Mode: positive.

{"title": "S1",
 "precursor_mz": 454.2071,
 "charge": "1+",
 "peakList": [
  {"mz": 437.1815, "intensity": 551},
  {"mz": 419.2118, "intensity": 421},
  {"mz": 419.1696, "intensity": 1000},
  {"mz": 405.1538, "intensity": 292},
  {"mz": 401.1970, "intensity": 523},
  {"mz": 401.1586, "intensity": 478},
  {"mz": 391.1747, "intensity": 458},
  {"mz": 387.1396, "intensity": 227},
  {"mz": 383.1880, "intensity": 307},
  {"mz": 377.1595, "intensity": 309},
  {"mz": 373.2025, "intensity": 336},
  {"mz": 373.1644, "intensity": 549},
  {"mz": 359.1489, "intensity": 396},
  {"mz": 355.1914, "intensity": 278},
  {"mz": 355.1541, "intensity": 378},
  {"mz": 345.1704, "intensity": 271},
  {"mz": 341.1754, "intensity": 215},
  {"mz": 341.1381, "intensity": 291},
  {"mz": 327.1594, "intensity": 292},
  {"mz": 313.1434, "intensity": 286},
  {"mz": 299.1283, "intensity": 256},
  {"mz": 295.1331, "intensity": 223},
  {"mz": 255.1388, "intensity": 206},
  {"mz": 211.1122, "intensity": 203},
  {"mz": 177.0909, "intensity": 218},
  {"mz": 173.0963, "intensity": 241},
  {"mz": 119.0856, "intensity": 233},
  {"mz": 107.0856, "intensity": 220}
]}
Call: C22H32NO9+; most likely C22H28O9 as [M+NH4]+. No structure assigned. (p = 0.96). Elutes at 391 s.
Peaks:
  m/z 437.1815 C22H29O9+ loss of NH3
  m/z 419.1696 C22H27O8+ loss of H2O + NH3
  m/z 405.1538 C21H25O8+ loss of CH7NO
  m/z 391.1747 C21H27O7+ loss of CH5NO2
  m/z 377.1595 C20H25O7+ loss of C2H7NO2
  m/z 373.1644 C21H25O6+ loss of CH7NO3
  m/z 359.1489 C20H23O6+ loss of C2H9NO3
  m/z 355.1541 C21H23O5+ loss of CH9NO4
  m/z 345.1704 C20H25O5+
  m/z 341.1754 C21H25O4+
  m/z 341.1381 C20H21O5+
  m/z 327.1594 C20H23O4+
  m/z 313.1434 C19H21O4+
  m/z 295.1331 C19H19O3+
  m/z 255.1388 C17H19O2+
  m/z 211.1122 C15H15O+
  m/z 177.0909 C11H13O2+
  m/z 173.0963 C12H13O+
  m/z 119.0856 C9H11+
  m/z 107.0856 C8H11+

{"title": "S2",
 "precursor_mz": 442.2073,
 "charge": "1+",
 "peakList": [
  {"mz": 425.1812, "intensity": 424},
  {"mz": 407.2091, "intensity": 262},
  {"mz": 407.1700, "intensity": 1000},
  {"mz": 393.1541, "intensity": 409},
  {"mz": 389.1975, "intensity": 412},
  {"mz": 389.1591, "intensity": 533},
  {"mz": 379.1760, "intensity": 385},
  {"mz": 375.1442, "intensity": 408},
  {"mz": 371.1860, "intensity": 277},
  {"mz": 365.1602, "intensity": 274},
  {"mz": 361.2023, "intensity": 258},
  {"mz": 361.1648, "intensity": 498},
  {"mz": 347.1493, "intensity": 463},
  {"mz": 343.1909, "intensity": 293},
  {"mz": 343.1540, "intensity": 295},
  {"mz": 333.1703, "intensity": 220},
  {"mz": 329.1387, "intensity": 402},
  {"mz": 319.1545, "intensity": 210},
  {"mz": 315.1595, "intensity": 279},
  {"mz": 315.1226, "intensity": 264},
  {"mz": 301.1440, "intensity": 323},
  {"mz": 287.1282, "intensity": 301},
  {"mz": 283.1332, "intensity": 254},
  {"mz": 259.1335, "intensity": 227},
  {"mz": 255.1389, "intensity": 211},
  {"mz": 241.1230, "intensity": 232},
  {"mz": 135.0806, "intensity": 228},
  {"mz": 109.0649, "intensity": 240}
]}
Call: C21H32NO9+; most likely C21H28O9 as [M+NH4]+. No structure assigned. (p = 0.99). Elutes at 392 s.
Peaks:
  m/z 425.1812 C21H29O9+ loss of NH3
  m/z 407.1700 C21H27O8+ loss of H2O + NH3
  m/z 393.1541 C20H25O8+ loss of CH7NO
  m/z 389.1591 C21H25O7+ loss of 2 H2O + NH3
  m/z 379.1760 C20H27O7+ loss of CH5NO2
  m/z 375.1442 C20H23O7+ loss of CH9NO2
  m/z 365.1602 C19H25O7+ loss of C2H7NO2
  m/z 361.1648 C20H25O6+ loss of CH7NO3
  m/z 347.1493 C19H23O6+ loss of C2H9NO3
  m/z 343.1540 C20H23O5+ loss of CH9NO4
  m/z 333.1703 C19H25O5+
  m/z 329.1387 C19H21O5+
  m/z 319.1545 C18H23O5+
  m/z 315.1595 C19H23O4+
  m/z 315.1226 C18H19O5+
  m/z 301.1440 C18H21O4+
  m/z 283.1332 C18H19O3+
  m/z 259.1335 C16H19O3+
  m/z 241.1230 C16H17O2+
  m/z 135.0806 C9H11O+
  m/z 109.0649 C7H9O+

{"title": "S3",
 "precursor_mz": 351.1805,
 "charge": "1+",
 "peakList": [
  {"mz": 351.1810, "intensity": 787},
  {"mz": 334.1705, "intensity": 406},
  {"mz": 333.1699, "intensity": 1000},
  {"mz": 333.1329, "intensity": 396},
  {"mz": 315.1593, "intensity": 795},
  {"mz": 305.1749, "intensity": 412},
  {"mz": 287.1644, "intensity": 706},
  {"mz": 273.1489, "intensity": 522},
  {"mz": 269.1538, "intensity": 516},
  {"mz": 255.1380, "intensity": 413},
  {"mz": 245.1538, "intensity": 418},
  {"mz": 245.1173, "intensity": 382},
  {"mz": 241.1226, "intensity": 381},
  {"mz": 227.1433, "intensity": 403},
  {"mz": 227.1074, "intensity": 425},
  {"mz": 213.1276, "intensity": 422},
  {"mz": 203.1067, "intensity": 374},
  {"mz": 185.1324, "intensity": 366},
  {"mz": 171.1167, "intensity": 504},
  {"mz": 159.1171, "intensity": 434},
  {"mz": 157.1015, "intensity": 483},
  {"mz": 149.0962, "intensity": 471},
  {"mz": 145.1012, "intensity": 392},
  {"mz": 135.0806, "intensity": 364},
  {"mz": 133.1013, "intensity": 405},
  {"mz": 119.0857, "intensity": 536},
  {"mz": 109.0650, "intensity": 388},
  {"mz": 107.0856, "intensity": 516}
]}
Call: The ion is C19H27O6+. (p = 1.00). Elutes at 393 s.
Peaks:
  m/z 351.1810 C19H27O6+ precursor
  m/z 333.1699 C19H25O5+ loss of H2O
  m/z 315.1593 C19H23O4+ loss of 2 H2O
  m/z 305.1749 C18H25O4+ loss of CH2O2
  m/z 287.1644 C18H23O3+ loss of CH2O2 + H2O
  m/z 273.1489 C17H21O3+ loss of C2H6O3
  m/z 269.1538 C18H21O2+ loss of CH6O4
  m/z 255.1380 C17H19O2+ loss of C2H8O4
  m/z 245.1538 C16H21O2+
  m/z 245.1173 C15H17O3+
  m/z 241.1226 C16H17O2+
  m/z 227.1433 C16H19O+
  m/z 213.1276 C15H17O+
  m/z 203.1067 C13H15O2+
  m/z 185.1324 C14H17+
  m/z 171.1167 C13H15+
  m/z 159.1171 C12H15+
  m/z 157.1015 C12H13+
  m/z 149.0962 C10H13O+
  m/z 145.1012 C11H13+
  m/z 135.0806 C9H11O+
  m/z 133.1013 C10H13+
  m/z 119.0857 C9H11+
  m/z 109.0650 C7H9O+
  m/z 107.0856 C8H11+

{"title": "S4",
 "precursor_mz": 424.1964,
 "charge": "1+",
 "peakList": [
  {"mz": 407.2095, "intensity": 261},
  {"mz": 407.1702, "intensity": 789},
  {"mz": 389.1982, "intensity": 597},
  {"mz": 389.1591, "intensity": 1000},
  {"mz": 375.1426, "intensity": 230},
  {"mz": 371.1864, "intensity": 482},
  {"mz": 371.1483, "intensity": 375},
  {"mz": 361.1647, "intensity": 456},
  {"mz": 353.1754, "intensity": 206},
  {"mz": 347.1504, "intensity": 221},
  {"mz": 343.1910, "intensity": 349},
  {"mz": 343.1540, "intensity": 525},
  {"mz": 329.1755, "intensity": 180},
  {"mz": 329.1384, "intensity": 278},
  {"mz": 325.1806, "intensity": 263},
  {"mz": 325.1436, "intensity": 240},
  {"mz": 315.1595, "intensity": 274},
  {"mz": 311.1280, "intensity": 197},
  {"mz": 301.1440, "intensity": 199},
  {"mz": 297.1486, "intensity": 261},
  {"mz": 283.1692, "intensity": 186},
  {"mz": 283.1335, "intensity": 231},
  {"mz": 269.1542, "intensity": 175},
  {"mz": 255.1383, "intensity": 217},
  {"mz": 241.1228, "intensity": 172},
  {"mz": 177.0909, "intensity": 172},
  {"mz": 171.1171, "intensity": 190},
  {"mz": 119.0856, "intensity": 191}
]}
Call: C21H30NO8+; most likely C21H26O8 as [M+NH4]+. No structure assigned. (p = 0.94). Elutes at 393 s.
Peaks:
  m/z 407.1702 C21H27O8+ loss of NH3
  m/z 389.1591 C21H25O7+ loss of H2O + NH3
  m/z 371.1483 C21H23O6+ loss of 2 H2O + NH3
  m/z 361.1647 C20H25O6+ loss of CH5NO2
  m/z 343.1540 C20H23O5+ loss of CH7NO3
  m/z 329.1755 C20H25O4+ loss of CH5NO4
  m/z 329.1384 C19H21O5+ loss of C2H9NO3
  m/z 325.1436 C20H21O4+ loss of CH9NO4
  m/z 315.1595 C19H23O4+
  m/z 311.1280 C19H19O4+
  m/z 301.1440 C18H21O4+
  m/z 297.1486 C19H21O3+
  m/z 283.1692 C19H23O2+
  m/z 283.1335 C18H19O3+
  m/z 269.1542 C18H21O2+
  m/z 255.1383 C17H19O2+
  m/z 241.1228 C16H17O2+
  m/z 177.0909 C11H13O2+
  m/z 171.1171 C13H15+
  m/z 119.0856 C9H11+

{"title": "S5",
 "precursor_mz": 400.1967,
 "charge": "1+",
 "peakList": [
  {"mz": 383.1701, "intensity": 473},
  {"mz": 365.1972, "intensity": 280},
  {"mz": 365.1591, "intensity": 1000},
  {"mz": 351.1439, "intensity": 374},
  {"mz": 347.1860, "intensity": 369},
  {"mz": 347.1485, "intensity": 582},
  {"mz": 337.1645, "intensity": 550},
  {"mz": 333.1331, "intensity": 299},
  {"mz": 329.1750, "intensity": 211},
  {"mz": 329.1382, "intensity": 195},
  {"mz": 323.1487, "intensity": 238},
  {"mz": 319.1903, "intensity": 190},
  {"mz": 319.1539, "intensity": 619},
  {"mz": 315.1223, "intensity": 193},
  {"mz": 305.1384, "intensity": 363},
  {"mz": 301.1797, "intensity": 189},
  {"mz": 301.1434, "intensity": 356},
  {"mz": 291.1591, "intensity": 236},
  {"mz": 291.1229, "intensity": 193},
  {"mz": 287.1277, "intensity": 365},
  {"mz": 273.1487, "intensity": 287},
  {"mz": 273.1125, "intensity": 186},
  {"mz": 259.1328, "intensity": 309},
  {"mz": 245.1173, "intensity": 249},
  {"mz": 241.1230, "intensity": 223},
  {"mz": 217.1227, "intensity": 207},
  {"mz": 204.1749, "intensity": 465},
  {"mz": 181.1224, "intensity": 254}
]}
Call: The ion is C19H30NO8+. (p = 1.00). Elutes at 393 s.
Peaks:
  m/z 383.1701 C19H27O8+ loss of NH3
  m/z 365.1591 C19H25O7+ loss of H2O + NH3
  m/z 351.1439 C18H23O7+ loss of CH7NO
  m/z 347.1485 C19H23O6+ loss of 2 H2O + NH3
  m/z 337.1645 C18H25O6+ loss of CH5NO2
  m/z 333.1331 C18H21O6+ loss of CH9NO2
  m/z 329.1382 C19H21O5+ loss of H9NO3
  m/z 323.1487 C17H23O6+ loss of C2H7NO2
  m/z 319.1539 C18H23O5+ loss of CH7NO3
  m/z 315.1223 C18H19O5+ loss of CH11NO3
  m/z 305.1384 C17H21O5+ loss of C2H9NO3
  m/z 301.1434 C18H21O4+ loss of CH9NO4
  m/z 291.1591 C17H23O4+
  m/z 291.1229 C16H19O5+
  m/z 287.1277 C17H19O4+
  m/z 273.1487 C17H21O3+
  m/z 273.1125 C16H17O4+
  m/z 259.1328 C16H19O3+
  m/z 241.1230 C16H17O2+
  m/z 217.1227 C14H17O2+
  m/z 204.1749 C14H22N+
  m/z 181.1224 C11H17O2+

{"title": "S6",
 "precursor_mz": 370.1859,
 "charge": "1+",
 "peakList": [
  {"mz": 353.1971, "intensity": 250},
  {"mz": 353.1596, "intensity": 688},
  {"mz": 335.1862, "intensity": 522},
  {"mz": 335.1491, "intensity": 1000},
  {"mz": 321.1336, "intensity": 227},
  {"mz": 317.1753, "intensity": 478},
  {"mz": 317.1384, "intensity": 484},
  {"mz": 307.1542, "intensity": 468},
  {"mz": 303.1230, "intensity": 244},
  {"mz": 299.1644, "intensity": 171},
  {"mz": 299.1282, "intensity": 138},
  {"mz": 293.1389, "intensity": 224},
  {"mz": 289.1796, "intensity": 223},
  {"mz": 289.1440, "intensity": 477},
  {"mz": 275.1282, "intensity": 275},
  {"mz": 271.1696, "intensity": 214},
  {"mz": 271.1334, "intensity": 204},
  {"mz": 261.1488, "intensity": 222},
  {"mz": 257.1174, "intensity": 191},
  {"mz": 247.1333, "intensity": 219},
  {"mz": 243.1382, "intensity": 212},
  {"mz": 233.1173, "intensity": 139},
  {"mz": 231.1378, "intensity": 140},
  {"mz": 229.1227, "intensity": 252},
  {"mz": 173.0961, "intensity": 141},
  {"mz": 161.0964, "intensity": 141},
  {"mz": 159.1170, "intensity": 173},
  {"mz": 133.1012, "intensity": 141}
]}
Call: C18H28NO7+; most likely C18H24O7 as [M+NH4]+. No structure assigned. (p = 0.99). Elutes at 394 s.
Peaks:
  m/z 353.1596 C18H25O7+ loss of NH3
  m/z 335.1491 C18H23O6+ loss of H2O + NH3
  m/z 321.1336 C17H21O6+ loss of CH7NO
  m/z 317.1384 C18H21O5+ loss of 2 H2O + NH3
  m/z 307.1542 C17H23O5+ loss of CH5NO2
  m/z 303.1230 C17H19O5+ loss of CH9NO2
  m/z 299.1282 C18H19O4+ loss of H9NO3
  m/z 293.1389 C16H21O5+ loss of C2H7NO2
  m/z 289.1440 C17H21O4+ loss of CH7NO3
  m/z 275.1282 C16H19O4+ loss of C2H9NO3
  m/z 271.1334 C17H19O3+ loss of CH9NO4
  m/z 261.1488 C16H21O3+
  m/z 257.1174 C16H17O3+
  m/z 247.1333 C15H19O3+
  m/z 243.1382 C16H19O2+
  m/z 233.1173 C14H17O3+
  m/z 231.1378 C15H19O2+
  m/z 229.1227 C15H17O2+
  m/z 173.0961 C12H13O+
  m/z 161.0964 C11H13O+
  m/z 159.1170 C12H15+
  m/z 133.1012 C10H13+

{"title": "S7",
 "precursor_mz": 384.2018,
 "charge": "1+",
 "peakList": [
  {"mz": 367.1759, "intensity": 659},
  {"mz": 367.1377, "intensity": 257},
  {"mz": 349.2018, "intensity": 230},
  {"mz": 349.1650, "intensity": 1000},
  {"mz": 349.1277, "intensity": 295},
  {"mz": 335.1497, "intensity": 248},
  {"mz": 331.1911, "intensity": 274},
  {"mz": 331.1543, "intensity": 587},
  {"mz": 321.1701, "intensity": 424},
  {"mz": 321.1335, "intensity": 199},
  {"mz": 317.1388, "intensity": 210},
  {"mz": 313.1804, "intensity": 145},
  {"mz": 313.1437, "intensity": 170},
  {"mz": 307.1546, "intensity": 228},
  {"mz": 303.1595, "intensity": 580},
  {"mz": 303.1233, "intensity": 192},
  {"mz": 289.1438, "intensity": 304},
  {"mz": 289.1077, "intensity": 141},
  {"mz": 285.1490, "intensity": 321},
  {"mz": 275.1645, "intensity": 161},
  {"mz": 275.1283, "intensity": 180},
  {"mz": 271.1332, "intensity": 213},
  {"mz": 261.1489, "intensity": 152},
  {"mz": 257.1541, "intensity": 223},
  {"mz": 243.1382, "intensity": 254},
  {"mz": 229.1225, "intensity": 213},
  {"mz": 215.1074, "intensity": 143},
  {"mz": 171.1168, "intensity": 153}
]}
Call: C19H30NO7+; most likely C19H26O7 as [M+NH4]+. No structure assigned. (p = 0.98). Elutes at 394 s.
Peaks:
  m/z 367.1759 C19H27O7+ loss of NH3
  m/z 349.1650 C19H25O6+ loss of H2O + NH3
  m/z 335.1497 C18H23O6+ loss of CH7NO
  m/z 331.1543 C19H23O5+ loss of 2 H2O + NH3
  m/z 321.1701 C18H25O5+ loss of CH5NO2
  m/z 321.1335 C17H21O6+ loss of C2H9NO
  m/z 317.1388 C18H21O5+ loss of CH9NO2
  m/z 313.1437 C19H21O4+ loss of H9NO3
  m/z 307.1546 C17H23O5+ loss of C2H7NO2
  m/z 303.1595 C18H23O4+ loss of CH7NO3
  m/z 303.1233 C17H19O5+ loss of C2H11NO2
  m/z 289.1438 C17H21O4+ loss of C2H9NO3
  m/z 289.1077 C16H17O5+ loss of C3H13NO2
  m/z 285.1490 C18H21O3+ loss of CH9NO4
  m/z 275.1645 C17H23O3+
  m/z 275.1283 C16H19O4+
  m/z 271.1332 C17H19O3+
  m/z 261.1489 C16H21O3+
  m/z 257.1541 C17H21O2+
  m/z 243.1382 C16H19O2+
  m/z 171.1168 C13H15+

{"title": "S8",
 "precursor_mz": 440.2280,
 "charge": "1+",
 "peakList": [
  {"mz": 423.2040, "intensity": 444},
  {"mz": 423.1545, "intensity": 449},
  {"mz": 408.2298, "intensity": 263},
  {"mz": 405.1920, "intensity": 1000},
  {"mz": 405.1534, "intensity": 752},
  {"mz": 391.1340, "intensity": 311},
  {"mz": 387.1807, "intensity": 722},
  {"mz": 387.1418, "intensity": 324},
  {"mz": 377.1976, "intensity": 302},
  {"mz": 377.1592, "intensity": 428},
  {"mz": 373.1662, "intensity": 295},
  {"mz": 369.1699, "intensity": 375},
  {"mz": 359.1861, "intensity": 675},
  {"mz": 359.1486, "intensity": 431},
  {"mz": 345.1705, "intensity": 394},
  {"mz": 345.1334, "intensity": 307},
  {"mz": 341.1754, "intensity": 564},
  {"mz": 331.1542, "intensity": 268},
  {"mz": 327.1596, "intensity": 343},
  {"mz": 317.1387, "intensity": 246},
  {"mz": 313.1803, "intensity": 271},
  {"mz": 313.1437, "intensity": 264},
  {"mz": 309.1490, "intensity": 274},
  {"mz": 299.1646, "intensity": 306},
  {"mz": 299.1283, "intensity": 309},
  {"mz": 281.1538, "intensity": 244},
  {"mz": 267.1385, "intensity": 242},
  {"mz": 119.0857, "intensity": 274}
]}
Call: C22H34NO8+; most likely C22H30O8 as [M+NH4]+. No structure assigned. (p = 0.93). Elutes at 394 s.
Peaks:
  m/z 405.1920 C22H29O7+ loss of H2O + NH3
  m/z 387.1807 C22H27O6+ loss of 2 H2O + NH3
  m/z 377.1592 C20H25O7+ loss of C2H9NO
  m/z 369.1699 C22H25O5+ loss of H9NO3
  m/z 359.1861 C21H27O5+ loss of CH7NO3
  m/z 359.1486 C20H23O6+ loss of C2H11NO2
  m/z 345.1705 C20H25O5+ loss of C2H9NO3
  m/z 345.1334 C19H21O6+ loss of C3H13NO2
  m/z 341.1754 C21H25O4+ loss of CH9NO4
  m/z 331.1542 C19H23O5+
  m/z 327.1596 C20H23O4+
  m/z 313.1803 C20H25O3+
  m/z 313.1437 C19H21O4+
  m/z 309.1490 C20H21O3+
  m/z 299.1646 C19H23O3+
  m/z 281.1538 C19H21O2+
  m/z 119.0857 C9H11+

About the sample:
Source given for the study: environmental samples
Mass spectrometer: Q Exactive
Study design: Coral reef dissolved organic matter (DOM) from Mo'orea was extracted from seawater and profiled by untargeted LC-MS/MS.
Material: seawater DOM (PPL extract)
Setting: coral reef, Mo'orea
Method: Q Exactive LC-MS/MS, PPL extract
Project: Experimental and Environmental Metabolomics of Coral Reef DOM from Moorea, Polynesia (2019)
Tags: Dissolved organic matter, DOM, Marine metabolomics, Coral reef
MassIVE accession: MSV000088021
